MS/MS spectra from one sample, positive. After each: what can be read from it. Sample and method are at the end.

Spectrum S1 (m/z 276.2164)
> 60 %: [88.076 [C4H10NO+], 106.086 [C4H12NO2+], 276.216 [C14H30NO4+ (precursor)]]
25–60 %: [258.206 [C14H28NO3+ loss of H2O], 258.170, 215.127]
5–25 %: [81.070 [C6H9+], 70.065 [C4H8N+], 101.060 [C5H9O2+], 141.128 [C9H17O+], 240.158, 174.112 [C8H16NO3+], 240.196 [C14H26NO2+ loss of 2 H2O], 118.086 [C5H12NO2+], 97.101 [C7H13+], 125.096 [C8H13O+], 138.091 [C8H12NO+]]
≤ 5 %: [233.093, 67.055 [C5H7+], 123.117 [C9H15+], 100.076, 158.153, 55.055, 216.130, 228.197, 69.070, 230.176, 94.131, 175.950, 227.244, 105.872, 52.005]
Which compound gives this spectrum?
Ion C14H30NO4+, likely [M+H]+ of C14H29NO4; structure open. Estimated probability 0.96. RT = 163 s

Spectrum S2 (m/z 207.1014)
> 60 %: [161.096 [C11H13O+ loss of CH2O2], 119.085 [C9H11+ loss of C3H4O3]]
25–60 %: [207.101 [C12H15O3+ (precursor)], 133.101 [C10H13+ loss of C2H2O3], 91.054 [C7H7+], 105.070 [C8H9+], 147.080 [C10H11O+ loss of C2H4O2], 189.091 [C12H13O2+ loss of H2O]]
5–25 %: [179.107 [C11H15O2+ loss of CO], 125.060 [C7H9O2+ loss of C5H6O], 163.112 [C11H15O+ loss of CO2], 117.070 [C9H9+ loss of C3H6O3], 143.085 [C11H11+ loss of CH2O2 + H2O], 93.070 [C7H9+], 137.096 [C9H13O+ loss of C3H2O2], 79.054 [C6H7+], 67.054 [C5H7+], 129.069 [C10H9+ loss of C2H6O3]]
≤ 5 %: [162.099, 135.080 [C9H11O+ loss of C3H4O2], 165.091 [C10H13O2+ loss of C2H2O], 128.062, 171.080, 83.049, 55.055, 109.028, 145.101, 151.112, 107.085, 163.075, 146.059, 134.104, 121.100, 107.048, 147.117, 121.065]
What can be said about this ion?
Ion formula C12H15O3+; adduct and structure open. Estimated probability 1.00. RT = 164 s

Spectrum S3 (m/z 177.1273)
> 60 %: [177.127 [C12H17O+ (precursor)]]
25–60 %: [133.101 [C10H13+ loss of C2H4O]]
5–25 %: [135.117 [C10H15+ loss of C2H2O], 93.070 [C7H9+ loss of C5H8O], 159.117 [C12H15+ loss of H2O], 131.085 [C10H11+ loss of C2H6O], 117.070 [C9H9+ loss of C3H8O], 107.085 [C8H11+ loss of C4H6O], 81.070 [C6H9+ loss of C6H8O], 79.054 [C6H7+ loss of C6H10O], 91.054 [C7H7+ loss of C5H10O], 119.049 [C8H7O+ loss of C4H10], 149.132 [C11H17+ loss of CO], 105.070 [C8H9+ loss of C4H8O], 119.085 [C9H11+ loss of C3H6O]]
≤ 5 %: [159.080, 135.080 [C9H11O+ loss of C3H6], 145.028, 149.096 [C10H13O+ loss of C2H4], 67.054 [C5H7+], 121.101 [C9H13+ loss of C3H4O], 95.085 [C7H11+ loss of C5H6O], 69.034 [C4H5O+], 91.913, 56.965, 95.049 [C6H7O+ loss of C6H10], 150.811, 50.993]
What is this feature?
Ion formula C12H17O+; adduct and structure open. Estimated probability 1.00. RT = 162 s

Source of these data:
Organism or sample type: Mus musculus
MS platform: Q Exactive
Preparation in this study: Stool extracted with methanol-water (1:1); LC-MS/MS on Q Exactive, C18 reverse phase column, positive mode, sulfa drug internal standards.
Material: stool
Extract: methanol-water (1:1)
Sleep: ad libitum
Latitude and longitude as deposited: 42.06 N, 87.67 W
Method: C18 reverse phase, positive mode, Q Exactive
Strain: C57BL/6N
Time: post stress
Treatment: MV
Dataset: ONR Primary - Stool
